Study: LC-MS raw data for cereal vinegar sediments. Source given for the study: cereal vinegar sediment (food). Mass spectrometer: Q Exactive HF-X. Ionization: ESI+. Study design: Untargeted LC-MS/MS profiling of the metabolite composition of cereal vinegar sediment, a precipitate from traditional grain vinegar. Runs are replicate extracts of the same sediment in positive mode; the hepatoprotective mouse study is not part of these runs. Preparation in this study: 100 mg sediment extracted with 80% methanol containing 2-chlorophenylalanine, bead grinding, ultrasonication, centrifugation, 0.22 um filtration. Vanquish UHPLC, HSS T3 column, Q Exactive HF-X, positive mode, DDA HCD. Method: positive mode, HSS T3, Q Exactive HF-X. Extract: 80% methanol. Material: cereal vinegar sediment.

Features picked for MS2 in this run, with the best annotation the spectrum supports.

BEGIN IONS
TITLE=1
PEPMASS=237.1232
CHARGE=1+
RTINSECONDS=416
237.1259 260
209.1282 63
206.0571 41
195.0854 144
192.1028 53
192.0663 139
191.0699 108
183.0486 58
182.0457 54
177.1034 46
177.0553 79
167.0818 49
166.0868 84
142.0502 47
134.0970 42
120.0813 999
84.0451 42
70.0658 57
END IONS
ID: The ion is C12H17N2O3+.
Assigned peaks: 70.0658 C4H8N+; 84.0451 C4H6NO+; 120.0813 C8H10N+; 134.0970 C9H12N+; 142.0502 C6H8NO3+ (C6H9N lost); 166.0868 C9H12NO2+ (C3H5NO lost); 167.0818 C8H11N2O2+ (C4H6O lost); 177.0553 C10H9O3+ (C2H8N2 lost); 177.1034 C10H13N2O+ (C2H4O2 lost); 192.0663 C10H10NO3+ (C2H7N lost); 192.1028 C11H14NO2+ (CH3NO lost); 237.1259 C12H17N2O3+ (precursor)

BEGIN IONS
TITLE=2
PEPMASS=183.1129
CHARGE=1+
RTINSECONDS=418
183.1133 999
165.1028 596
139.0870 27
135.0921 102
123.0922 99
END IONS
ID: The ion is C9H15N2O2+.
Assigned peaks: 123.0922 C7H11N2+ (C2H4O2 lost); 135.0921 C8H11N2+ (CH4O2 lost); 139.0870 C7H11N2O+ (C2H4O lost); 165.1028 C9H13N2O+ (H2O lost); 183.1133 C9H15N2O2+ (precursor)

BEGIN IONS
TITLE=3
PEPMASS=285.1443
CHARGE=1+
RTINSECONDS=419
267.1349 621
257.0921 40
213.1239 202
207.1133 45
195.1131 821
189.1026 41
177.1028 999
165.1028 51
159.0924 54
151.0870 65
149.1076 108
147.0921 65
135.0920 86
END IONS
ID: Ion C13H21N2O5+, likely [M+H]+ of C13H20N2O5; structure open.
Assigned peaks: 135.0920 C8H11N2+; 147.0921 C9H11N2+; 149.1076 C9H13N2+; 151.0870 C8H11N2O+; 159.0924 C10H11N2+; 165.1028 C9H13N2O+; 177.1028 C10H13N2O+; 189.1026 C11H13N2O+ (C2H8O4 lost); 195.1131 C10H15N2O2+ (C3H6O3 lost); 207.1133 C11H15N2O2+ (C2H6O3 lost); 213.1239 C10H17N2O3+ (C3H4O2 lost); 267.1349 C13H19N2O4+ (H2O lost)

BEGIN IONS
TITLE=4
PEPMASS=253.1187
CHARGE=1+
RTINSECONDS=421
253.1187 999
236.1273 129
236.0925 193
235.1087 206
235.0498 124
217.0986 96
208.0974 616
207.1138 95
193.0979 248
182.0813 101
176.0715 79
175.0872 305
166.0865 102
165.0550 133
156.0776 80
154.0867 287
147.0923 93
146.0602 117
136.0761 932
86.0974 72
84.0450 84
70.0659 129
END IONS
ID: The ion is C12H17N2O4+.
Assigned peaks: 70.0659 C4H8N+; 84.0450 C4H6NO+; 86.0974 C5H12N+; 136.0761 C8H10NO+; 146.0602 C9H8NO+; 147.0923 C9H11N2+; 154.0867 C8H12NO2+ (C4H5NO2 lost); 165.0550 C9H9O3+ (C3H8N2O lost); 166.0865 C9H12NO2+ (C3H5NO2 lost); 175.0872 C10H11N2O+ (C2H6O3 lost); 176.0715 C10H10NO2+ (C2H7NO2 lost); 182.0813 C9H12NO3+ (C3H5NO lost); 193.0979 C10H13N2O2+ (C2H4O2 lost); 207.1138 C11H15N2O2+ (CH2O2 lost); 208.0974 C11H14NO3+ (CH3NO lost); 217.0986 C12H13N2O2+ (2 H2O lost); 235.1087 C12H15N2O3+ (H2O lost); 236.0925 C12H14NO4+ (NH3 lost); 253.1187 C12H17N2O4+ (precursor)

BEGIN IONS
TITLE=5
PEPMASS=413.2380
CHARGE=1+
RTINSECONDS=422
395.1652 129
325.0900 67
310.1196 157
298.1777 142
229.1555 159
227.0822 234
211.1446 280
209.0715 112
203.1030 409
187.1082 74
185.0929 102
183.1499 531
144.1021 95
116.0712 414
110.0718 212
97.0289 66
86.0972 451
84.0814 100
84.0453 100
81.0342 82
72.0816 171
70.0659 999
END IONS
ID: Ion C19H33N4O6+, likely [M+H]+ of C19H32N4O6; structure open. Class: Polypeptides.
Assigned peaks: 70.0659 C4H8N+; 72.0816 C4H10N+; 81.0342 C5H5O+; 84.0453 C4H6NO+; 84.0814 C5H10N+; 86.0972 C5H12N+; 97.0289 C5H5O2+; 110.0718 C5H8N3+; 116.0712 C5H10NO2+; 144.1021 C7H14NO2+; 183.1499 C10H19N2O+; 185.0929 C8H13N2O3+; 187.1082 C8H15N2O3+; 203.1030 C8H15N2O4+; 209.0715 C13H9N2O+; 211.1446 C11H19N2O2+; 227.0822 C13H11N2O2+; 229.1555 C11H21N2O3+; 298.1777 C14H24N3O4+

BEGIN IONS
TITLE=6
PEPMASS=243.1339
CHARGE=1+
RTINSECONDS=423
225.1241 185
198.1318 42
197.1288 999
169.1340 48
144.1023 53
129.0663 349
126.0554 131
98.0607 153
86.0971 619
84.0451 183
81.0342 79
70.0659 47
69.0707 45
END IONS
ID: The ion is C11H19N2O4+. Class: Carboxylic acids and derivatives. May be an in-source fragment.
Assigned peaks: 69.0707 C5H9+; 70.0659 C4H8N+; 81.0342 C5H5O+; 84.0451 C4H6NO+; 86.0971 C5H12N+; 98.0607 C5H8NO+; 126.0554 C6H8NO2+; 129.0663 C5H9N2O2+; 144.1023 C7H14NO2+ (C4H5NO2 lost); 169.1340 C9H17N2O+ (C2H2O3 lost); 197.1288 C10H17N2O2+ (CH2O2 lost); 225.1241 C11H17N2O3+ (H2O lost)

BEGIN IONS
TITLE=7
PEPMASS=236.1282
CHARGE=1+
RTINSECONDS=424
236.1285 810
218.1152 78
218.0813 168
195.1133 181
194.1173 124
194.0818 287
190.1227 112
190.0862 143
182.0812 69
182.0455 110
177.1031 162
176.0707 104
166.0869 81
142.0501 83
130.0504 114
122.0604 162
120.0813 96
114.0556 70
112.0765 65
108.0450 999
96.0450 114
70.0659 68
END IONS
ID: The ion is C13H18NO3+.
Assigned peaks: 70.0659 C4H8N+; 96.0450 C5H6NO+; 108.0450 C6H6NO+; 112.0765 C6H10NO+; 114.0556 C5H8NO2+; 120.0813 C8H10N+; 122.0604 C7H8NO+; 130.0504 C5H8NO3+; 142.0501 C6H8NO3+ (C7H10 lost); 166.0869 C9H12NO2+ (C4H6O lost); 176.0707 C10H10NO2+ (C3H8O lost); 182.0812 C9H12NO3+ (C4H6 lost); 190.0862 C11H12NO2+ (C2H6O lost); 190.1227 C12H16NO+ (CH2O2 lost); 194.0818 C10H12NO3+ (C3H6 lost); 236.1285 C13H18NO3+ (precursor)

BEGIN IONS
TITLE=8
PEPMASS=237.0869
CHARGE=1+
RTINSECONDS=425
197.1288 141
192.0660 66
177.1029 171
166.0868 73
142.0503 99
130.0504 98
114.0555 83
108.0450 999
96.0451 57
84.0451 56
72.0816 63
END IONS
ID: The ion is C11H13N2O4+. Class: Carboxylic acids and derivatives.
Assigned peaks: 84.0451 C4H6NO+; 96.0451 C5H6NO+; 108.0450 C6H6NO+; 114.0555 C5H8NO2+; 130.0504 C5H8NO3+; 142.0503 C6H8NO3+ (C5H5NO lost); 166.0868 C9H12NO2+ (C2HNO2 lost); 192.0660 C10H10NO3+ (CH3NO lost)

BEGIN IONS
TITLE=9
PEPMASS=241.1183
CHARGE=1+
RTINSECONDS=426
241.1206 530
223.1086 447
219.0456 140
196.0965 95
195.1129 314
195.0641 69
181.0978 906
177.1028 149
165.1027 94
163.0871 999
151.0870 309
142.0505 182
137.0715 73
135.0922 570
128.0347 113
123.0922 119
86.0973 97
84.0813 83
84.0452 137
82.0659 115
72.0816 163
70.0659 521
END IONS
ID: Ion C11H17N2O4+, likely [M+H]+ of C11H16N2O4; structure open.
Assigned peaks: 70.0659 C4H8N+; 72.0816 C4H10N+; 82.0659 C5H8N+; 84.0452 C4H6NO+; 84.0813 C5H10N+; 86.0973 C5H12N+; 123.0922 C7H11N2+; 128.0347 C5H6NO3+; 135.0922 C8H11N2+; 137.0715 C7H9N2O+; 142.0505 C6H8NO3+ (C5H9NO lost); 151.0870 C8H11N2O+ (C3H6O3 lost); 163.0871 C9H11N2O+ (C2H6O3 lost); 165.1027 C9H13N2O+ (C2H4O3 lost); 177.1028 C10H13N2O+ (CH2O2 + H2O lost); 181.0978 C9H13N2O2+ (C2H4O2 lost); 195.1129 C10H15N2O2+ (CH2O2 lost); 223.1086 C11H15N2O3+ (H2O lost); 241.1206 C11H17N2O4+ (precursor)

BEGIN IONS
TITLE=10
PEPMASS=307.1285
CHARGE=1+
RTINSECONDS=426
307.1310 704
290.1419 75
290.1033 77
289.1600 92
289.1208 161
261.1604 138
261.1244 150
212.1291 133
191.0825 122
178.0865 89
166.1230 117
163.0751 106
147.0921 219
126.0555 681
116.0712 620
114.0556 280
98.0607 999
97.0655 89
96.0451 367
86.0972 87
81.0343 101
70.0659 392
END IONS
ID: The ion is C15H19N2O5+.
Assigned peaks: 70.0659 C4H8N+; 81.0343 C5H5O+; 86.0972 C5H12N+; 96.0451 C5H6NO+; 97.0655 C6H9O+; 98.0607 C5H8NO+; 114.0556 C5H8NO2+; 116.0712 C5H10NO2+; 126.0555 C6H8NO2+; 147.0921 C9H11N2+; 166.1230 C10H16NO+; 178.0865 C10H12NO2+; 191.0825 C10H11N2O2+; 261.1244 C14H17N2O3+ (CH2O2 lost); 290.1033 C15H16NO5+ (NH3 lost); 307.1310 C15H19N2O5+ (precursor)

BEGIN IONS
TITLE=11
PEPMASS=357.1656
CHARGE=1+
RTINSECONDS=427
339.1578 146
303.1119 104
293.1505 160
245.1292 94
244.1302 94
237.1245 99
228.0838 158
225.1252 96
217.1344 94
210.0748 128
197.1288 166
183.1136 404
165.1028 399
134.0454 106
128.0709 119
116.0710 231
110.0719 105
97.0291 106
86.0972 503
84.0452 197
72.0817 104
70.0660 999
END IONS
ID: Best ion formula, uncertain: C16H25N2O7+. Another ion of the same compound would help confirm this.
Assigned peaks: 70.0660 C4H8N+; 72.0817 C4H10N+; 84.0452 C4H6NO+; 86.0972 C5H12N+; 97.0291 C5H5O2+; 116.0710 C5H10NO2+; 128.0709 C6H10NO2+; 134.0454 C4H8NO4+; 165.1028 C9H13N2O+; 183.1136 C9H15N2O2+; 197.1288 C10H17N2O2+; 217.1344 C13H17N2O+; 225.1252 C11H17N2O3+; 237.1245 C12H17N2O3+; 245.1292 C14H17N2O2+; 293.1505 C15H21N2O4+ (CH2O2 + H2O lost); 303.1119 C16H17NO5+•

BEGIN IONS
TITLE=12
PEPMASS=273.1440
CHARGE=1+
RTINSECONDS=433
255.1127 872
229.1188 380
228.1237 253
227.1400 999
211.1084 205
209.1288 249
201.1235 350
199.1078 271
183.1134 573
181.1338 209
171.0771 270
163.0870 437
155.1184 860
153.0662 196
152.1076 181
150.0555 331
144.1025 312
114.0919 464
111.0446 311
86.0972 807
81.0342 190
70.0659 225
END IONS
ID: The ion is C12H21N2O5+. Class: Carboxylic acids and derivatives.
Assigned peaks: 70.0659 C4H8N+; 81.0342 C5H5O+; 86.0972 C5H12N+; 111.0446 C6H7O2+; 114.0919 C6H12NO+; 144.1025 C7H14NO2+; 150.0555 C8H8NO2+; 152.1076 C9H14NO+; 153.0662 C7H9N2O2+; 155.1184 C8H15N2O+; 163.0870 C9H11N2O+; 171.0771 C7H11N2O3+; 181.1338 C10H17N2O+ (C2H4O4 lost); 183.1134 C9H15N2O2+ (C3H6O3 lost); 199.1078 C9H15N2O3+ (C3H6O2 lost); 201.1235 C9H17N2O3+ (C3H4O2 lost); 209.1288 C11H17N2O2+ (CH2O2 + H2O lost); 211.1084 C10H15N2O3+ (C2H6O2 lost); 227.1400 C11H19N2O3+ (CH2O2 lost); 228.1237 C11H18NO4+ (CH3NO lost); 229.1188 C10H17N2O4+ (C2H4O lost)

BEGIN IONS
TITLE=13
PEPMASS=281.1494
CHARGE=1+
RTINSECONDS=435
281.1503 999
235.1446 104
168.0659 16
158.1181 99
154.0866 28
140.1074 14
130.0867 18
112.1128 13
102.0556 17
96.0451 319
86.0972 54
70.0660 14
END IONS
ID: The ion is C14H21N2O4+. Class: Carboxylic acids and derivatives.
Assigned peaks: 70.0660 C4H8N+; 86.0972 C5H12N+; 96.0451 C5H6NO+; 102.0556 C4H8NO2+; 112.1128 C7H14N+; 130.0867 C6H12NO2+; 140.1074 C8H14NO+; 154.0866 C8H12NO2+; 158.1181 C8H16NO2+; 168.0659 C8H10NO3+; 235.1446 C13H19N2O2+ (CH2O2 lost); 281.1503 C14H21N2O4+ (precursor)

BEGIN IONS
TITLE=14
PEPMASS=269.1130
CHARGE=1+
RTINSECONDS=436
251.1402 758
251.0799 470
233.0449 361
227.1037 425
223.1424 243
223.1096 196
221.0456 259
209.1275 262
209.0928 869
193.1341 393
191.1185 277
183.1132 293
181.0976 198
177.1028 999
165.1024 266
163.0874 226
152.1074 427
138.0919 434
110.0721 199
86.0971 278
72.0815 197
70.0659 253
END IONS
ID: The ion is C12H17N2O5+.
Assigned peaks: 70.0659 C4H8N+; 72.0815 C4H10N+; 86.0971 C5H12N+; 138.0919 C8H12NO+; 152.1074 C9H14NO+; 163.0874 C9H11N2O+; 165.1024 C9H13N2O+; 177.1028 C10H13N2O+ (C2H4O4 lost); 181.0976 C9H13N2O2+ (C3H4O3 lost); 183.1132 C9H15N2O2+ (C3H2O3 lost); 191.1185 C11H15N2O+ (CH2O4 lost); 209.0928 C10H13N2O3+ (C2H4O2 lost); 223.1096 C11H15N2O3+ (CH2O2 lost); 227.1037 C10H15N2O4+ (C2H2O lost); 251.0799 C12H13NO5+•

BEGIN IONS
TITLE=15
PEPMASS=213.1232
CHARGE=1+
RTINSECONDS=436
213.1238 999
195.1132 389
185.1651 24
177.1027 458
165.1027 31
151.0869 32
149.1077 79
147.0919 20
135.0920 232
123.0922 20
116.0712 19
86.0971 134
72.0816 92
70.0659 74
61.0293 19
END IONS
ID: The ion is C10H17N2O3+. Class: Diazines. May be an in-source fragment.
Assigned peaks: 61.0293 C2H5O2+; 70.0659 C4H8N+; 72.0816 C4H10N+; 86.0971 C5H12N+; 116.0712 C5H10NO2+ (C5H7NO lost); 123.0922 C7H11N2+ (C3H6O3 lost); 135.0920 C8H11N2+ (C2H6O3 lost); 147.0919 C9H11N2+ (CH6O3 lost); 149.1077 C9H13N2+ (CH2O2 + H2O lost); 151.0869 C8H11N2O+ (C2H6O2 lost); 165.1027 C9H13N2O+ (CH4O2 lost); 177.1027 C10H13N2O+ (2 H2O lost); 195.1132 C10H15N2O2+ (H2O lost); 213.1238 C10H17N2O3+ (precursor)

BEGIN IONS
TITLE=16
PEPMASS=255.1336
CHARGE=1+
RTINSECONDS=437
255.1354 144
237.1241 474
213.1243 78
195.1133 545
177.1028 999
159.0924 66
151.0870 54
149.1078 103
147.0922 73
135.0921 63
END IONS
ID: The ion is C12H19N2O4+.
Assigned peaks: 135.0921 C8H11N2+; 147.0922 C9H11N2+; 149.1078 C9H13N2+; 151.0870 C8H11N2O+; 159.0924 C10H11N2+ (C2H8O4 lost); 177.1028 C10H13N2O+ (C2H6O3 lost); 195.1133 C10H15N2O2+ (C2H4O2 lost); 213.1243 C10H17N2O3+ (C2H2O lost); 237.1241 C12H17N2O3+ (H2O lost); 255.1354 C12H19N2O4+ (precursor)

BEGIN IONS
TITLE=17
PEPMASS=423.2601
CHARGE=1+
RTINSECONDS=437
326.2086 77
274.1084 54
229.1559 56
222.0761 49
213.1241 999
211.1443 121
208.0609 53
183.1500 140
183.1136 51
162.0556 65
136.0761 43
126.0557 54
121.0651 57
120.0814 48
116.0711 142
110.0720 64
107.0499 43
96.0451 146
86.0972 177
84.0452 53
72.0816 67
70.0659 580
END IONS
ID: Ion C21H35N4O5+, likely [M+H]+ of C21H34N4O5; structure open. Class: Polypeptides.
Assigned peaks: 70.0659 C4H8N+; 72.0816 C4H10N+; 84.0452 C4H6NO+; 86.0972 C5H12N+; 96.0451 C5H6NO+; 107.0499 C7H7O+; 110.0720 C5H8N3+; 116.0711 C5H10NO2+; 120.0814 C8H10N+; 121.0651 C8H9O+; 126.0557 C6H8NO2+; 136.0761 C8H10NO+; 162.0556 C9H8NO2+; 183.1136 C9H15N2O2+; 183.1500 C10H19N2O+; 208.0609 C10H10NO4+; 211.1443 C11H19N2O2+; 213.1241 C10H17N2O3+; 229.1559 C11H21N2O3+; 326.2086 C16H28N3O4+ (C5H7NO lost)

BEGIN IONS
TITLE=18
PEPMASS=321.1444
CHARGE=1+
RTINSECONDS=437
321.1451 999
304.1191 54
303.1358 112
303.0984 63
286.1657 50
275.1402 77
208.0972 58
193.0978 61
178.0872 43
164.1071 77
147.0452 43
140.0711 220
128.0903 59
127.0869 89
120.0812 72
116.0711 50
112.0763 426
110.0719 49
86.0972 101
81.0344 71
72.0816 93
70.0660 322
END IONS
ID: The ion is C16H21N2O5+. Class: Carboxylic acids and derivatives.
Assigned peaks: 70.0660 C4H8N+; 72.0816 C4H10N+; 81.0344 C5H5O+; 86.0972 C5H12N+; 112.0763 C6H10NO+; 116.0711 C5H10NO2+; 120.0812 C8H10N+; 127.0869 C6H11N2O+; 140.0711 C7H10NO2+; 147.0452 C9H7O2+; 164.1071 C10H14NO+; 178.0872 C10H12NO2+; 193.0978 C10H13N2O2+; 208.0972 C11H14NO3+; 275.1402 C15H19N2O3+ (CH2O2 lost); 303.1358 C16H19N2O4+ (H2O lost); 304.1191 C16H18NO5+ (NH3 lost); 321.1451 C16H21N2O5+ (precursor)

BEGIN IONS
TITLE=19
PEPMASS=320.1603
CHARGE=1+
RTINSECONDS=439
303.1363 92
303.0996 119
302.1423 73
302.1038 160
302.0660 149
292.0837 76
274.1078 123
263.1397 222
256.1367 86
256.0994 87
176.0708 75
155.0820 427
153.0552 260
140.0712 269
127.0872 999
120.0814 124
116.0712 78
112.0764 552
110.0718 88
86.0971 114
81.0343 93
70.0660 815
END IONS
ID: No annotation.

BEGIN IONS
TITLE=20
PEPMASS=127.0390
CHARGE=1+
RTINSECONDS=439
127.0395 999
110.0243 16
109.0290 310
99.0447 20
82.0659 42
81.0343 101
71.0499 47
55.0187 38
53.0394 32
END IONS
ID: The ion is C6H7O3+.
Assigned peaks: 53.0394 C4H5+ (C2H2O3 lost); 55.0187 C3H3O+ (C3H4O2 lost); 71.0499 C4H7O+ (C2O2 lost); 81.0343 C5H5O+ (CH2O2 lost); 99.0447 C5H7O2+ (CO lost); 109.0290 C6H5O2+ (H2O lost); 127.0395 C6H7O3+ (precursor)

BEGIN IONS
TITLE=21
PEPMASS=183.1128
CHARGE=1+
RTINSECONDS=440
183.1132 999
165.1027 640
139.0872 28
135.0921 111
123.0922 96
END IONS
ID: The ion is C9H15N2O2+.
Assigned peaks: 123.0922 C7H11N2+ (C2H4O2 lost); 135.0921 C8H11N2+ (CH4O2 lost); 139.0872 C7H11N2O+ (C2H4O lost); 165.1027 C9H13N2O+ (H2O lost); 183.1132 C9H15N2O2+ (precursor)

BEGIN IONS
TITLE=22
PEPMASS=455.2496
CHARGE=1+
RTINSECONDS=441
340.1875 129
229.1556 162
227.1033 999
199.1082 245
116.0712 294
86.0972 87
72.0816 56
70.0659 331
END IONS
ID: Ion C21H35N4O7+, likely [M+H]+ of C21H34N4O7; structure open. Class: Polypeptides.
Assigned peaks: 70.0659 C4H8N+; 72.0816 C4H10N+; 86.0972 C5H12N+; 116.0712 C5H10NO2+; 199.1082 C9H15N2O3+; 227.1033 C10H15N2O4+; 229.1556 C11H21N2O3+; 340.1875 C16H26N3O5+
Ranked candidates for C21H34N4O7 [M+H]+: CCC(C)C(NC(=O)C(CCC(=O)O)NC(=O)C1CCCN1)C(=O)N1CCCC1C(=O)O (in silico) 0.07; CC(C)CC(NC(=O)C(CCC(=O)O)NC(=O)C1CCCN1)C(=O)N1CCCC1C(=O)O (in silico) 0.04; none of these 0.89

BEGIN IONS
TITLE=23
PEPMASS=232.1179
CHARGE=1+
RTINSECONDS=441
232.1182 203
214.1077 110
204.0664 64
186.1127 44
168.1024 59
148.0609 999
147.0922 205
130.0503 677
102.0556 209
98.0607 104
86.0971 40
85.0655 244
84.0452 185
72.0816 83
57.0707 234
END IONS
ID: Ion C10H18NO5+, likely [M+H]+ of C10H17NO5; structure open. Class: Carboxylic acids and derivatives.
Assigned peaks: 57.0707 C4H9+; 72.0816 C4H10N+; 84.0452 C4H6NO+; 85.0655 C5H9O+; 86.0971 C5H12N+; 98.0607 C5H8NO+; 102.0556 C4H8NO2+; 130.0503 C5H8NO3+; 148.0609 C5H10NO4+ (C5H8O lost); 168.1024 C9H14NO2+ (CH2O2 + H2O lost); 186.1127 C9H16NO3+ (CH2O2 lost); 214.1077 C10H16NO4+ (H2O lost); 232.1182 C10H18NO5+ (precursor)

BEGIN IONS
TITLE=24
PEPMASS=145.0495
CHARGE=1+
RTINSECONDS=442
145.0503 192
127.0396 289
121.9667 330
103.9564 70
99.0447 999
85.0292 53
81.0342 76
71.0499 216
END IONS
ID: The ion is C6H9O4+.
Assigned peaks: 71.0499 C4H7O+ (C2H2O3 lost); 81.0342 C5H5O+ (CH2O2 + H2O lost); 85.0292 C4H5O2+ (C2H4O2 lost); 99.0447 C5H7O2+ (CH2O2 lost); 127.0396 C6H7O3+ (H2O lost); 145.0503 C6H9O4+ (precursor)

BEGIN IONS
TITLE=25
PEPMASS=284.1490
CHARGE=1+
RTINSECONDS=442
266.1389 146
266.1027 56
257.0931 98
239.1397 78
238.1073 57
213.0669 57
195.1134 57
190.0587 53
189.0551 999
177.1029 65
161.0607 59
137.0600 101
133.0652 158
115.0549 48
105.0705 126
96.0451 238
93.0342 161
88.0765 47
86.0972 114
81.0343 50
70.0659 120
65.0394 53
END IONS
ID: Best ion formula, uncertain: C14H22NO5+.
Assigned peaks: 65.0394 C5H5+; 70.0659 C4H8N+; 81.0343 C5H5O+; 86.0972 C5H12N+; 88.0765 C4H10NO+; 93.0342 C6H5O+; 96.0451 C5H6NO+; 105.0705 C8H9+; 115.0549 C9H7+; 133.0652 C9H9O+; 137.0600 C8H9O2+; 189.0551 C11H9O3+ (C3H13NO2 lost); 266.1389 C14H20NO4+ (H2O lost)
